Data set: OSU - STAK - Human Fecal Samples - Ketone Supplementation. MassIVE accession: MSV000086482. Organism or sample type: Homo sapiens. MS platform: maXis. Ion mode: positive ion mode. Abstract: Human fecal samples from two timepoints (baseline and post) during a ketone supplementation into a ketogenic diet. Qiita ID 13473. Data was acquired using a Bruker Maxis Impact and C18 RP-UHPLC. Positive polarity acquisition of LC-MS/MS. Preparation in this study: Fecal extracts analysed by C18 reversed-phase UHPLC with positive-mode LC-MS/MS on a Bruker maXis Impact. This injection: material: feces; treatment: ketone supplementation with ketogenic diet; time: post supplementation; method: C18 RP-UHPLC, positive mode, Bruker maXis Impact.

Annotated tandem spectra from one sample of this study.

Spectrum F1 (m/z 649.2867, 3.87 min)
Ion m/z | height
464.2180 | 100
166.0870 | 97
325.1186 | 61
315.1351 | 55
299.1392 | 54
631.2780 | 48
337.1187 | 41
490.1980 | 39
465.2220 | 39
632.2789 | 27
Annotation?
Ion C34H41N4O9+, likely [M+H]+ of C34H40N4O9; structure open. Likely class: Tetrapyrroles and derivatives.
Ranked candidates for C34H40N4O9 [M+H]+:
  CC1=C(CCO)C(=O)NC1Cc1[nH]c(C2c3[nH]c(Cc4[nH]c(C=O)c(C)c4CCO)c(C)c3C(=O)C2C(=O)O)c(CCC(=O)O)c1C (in silico), p=12%
  something else, p=88%
Peaks:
  631.2780 C34H39N4O8+ (H2O lost)
  490.1980 C27H28N3O6+ (C7H13NO3 lost)
  464.2180 C26H30N3O5+ (C8H11NO4 lost)
  337.1187 C19H17N2O4+
  325.1186 C18H17N2O4+
  315.1351 C17H19N2O4+
  299.1392 C17H19N2O3+
  166.0870 C9H12NO2+

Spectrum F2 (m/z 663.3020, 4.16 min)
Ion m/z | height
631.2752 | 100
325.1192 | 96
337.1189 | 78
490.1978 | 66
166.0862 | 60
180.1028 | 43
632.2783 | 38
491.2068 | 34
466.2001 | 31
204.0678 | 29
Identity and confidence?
Ion C35H43N4O9+, likely [M+H]+ of C35H42N4O9; structure open.
Ranked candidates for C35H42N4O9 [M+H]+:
  COC(=O)C1C(=O)c2c([nH]c(Cc3[nH]c(C=O)c(C)c3CCO)c2C)C1c1[nH]c(CC2NC(=O)C(CCO)=C2C)c(C)c1CCC(=O)O (in silico), p=22%
  something else, p=78%
Peaks:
  631.2752 C34H39N4O8+ (CH4O lost)
  490.1978 C27H28N3O6+ (C8H15NO3 lost)
  337.1189 C19H17N2O4+
  325.1192 C18H17N2O4+
  166.0862 C9H12NO2+

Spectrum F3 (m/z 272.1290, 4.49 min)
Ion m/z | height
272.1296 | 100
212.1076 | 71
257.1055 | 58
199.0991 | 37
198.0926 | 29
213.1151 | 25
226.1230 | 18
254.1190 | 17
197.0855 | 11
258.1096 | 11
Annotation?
Ion C16H18NO3+, likely [M+H]+ of C16H17NO3; structure open.
Peaks:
  272.1296 C16H18NO3+ (precursor)
  254.1190 C16H16NO2+ (H2O lost)
  226.1230 C15H16NO+ (CH2O2 lost)
  212.1076 C14H14NO+ (C2H4O2 lost)
  198.0926 C13H12NO+ (C3H6O2 lost)

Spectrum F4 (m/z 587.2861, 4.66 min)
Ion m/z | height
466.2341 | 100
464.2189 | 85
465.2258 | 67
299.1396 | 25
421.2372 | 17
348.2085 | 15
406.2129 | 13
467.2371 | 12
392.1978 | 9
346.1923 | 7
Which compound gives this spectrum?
Ion C33H39N4O6+, likely [M+H]+ of C33H38N4O6; structure open. Likely class: Tetrapyrroles and derivatives.
Ranked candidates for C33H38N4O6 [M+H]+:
  C=CC1=C(C)C(Cc2[nH]c(C=c3[nH]c(=CC4=NC(=O)C(C)C4=CC)c(C)c3CCC(=O)O)c(CCC(=O)O)c2C)NC1=O, p=22%
  something else, p=78%
Peaks:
  466.2341 C26H32N3O5+ (C7H7NO lost)
  465.2258 C28H33O6+ (C5H6N4 lost)
  464.2189 C26H30N3O5+ (C7H9NO lost)
  406.2129 C24H28N3O3+ (C9H11NO3 lost)
  392.1978 C23H26N3O3+ (C10H13NO3 lost)
  348.2085 C22H26N3O+
  346.1923 C22H24N3O+
  299.1396 C17H19N2O3+

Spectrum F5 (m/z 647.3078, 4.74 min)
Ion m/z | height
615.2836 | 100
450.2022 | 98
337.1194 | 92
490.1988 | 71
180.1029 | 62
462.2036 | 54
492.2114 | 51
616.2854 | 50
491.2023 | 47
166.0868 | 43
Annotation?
Ion C35H43N4O8+, likely [M+H]+ of C35H42N4O8; structure open. Likely class: Tetrapyrroles and derivatives.
Ranked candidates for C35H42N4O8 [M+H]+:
  CCC1=C(C)C(Cc2[nH]c(C3c4[nH]c(Cc5[nH]c(C=O)c(C)c5CCO)c(C)c4C(=O)C3C(=O)OC)c(CCC(=O)O)c2C)NC1=O (in silico), p=17%
  C=CC1=C(C)C(Cc2[nH]c(C3c4[nH]c(CC5(CO)NC(=O)C(C)=C5CC)c(C)c4C(=O)C3C(=O)OC)c(CCC(=O)O)c2C)NC1=O, p=5%
  C=CC1=C(C)C(Cc2[nH]c(C3c4[nH]c(CC5=C(CC)C(C)(CO)C(=O)N5)c(C)c4C(=O)C3C(=O)OC)c(CCC(=O)O)c2C)NC1=O, p=4%
  something else, p=74%
Peaks:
  615.2836 C34H39N4O7+ (CH4O lost)
  492.2114 C27H30N3O6+ (C8H13NO2 lost)
  462.2036 C26H28N3O5+ (C9H15NO3 lost)
  450.2022 C25H28N3O5+ (C10H15NO3 lost)
  337.1194 C19H17N2O4+
  166.0868 C9H12NO2+
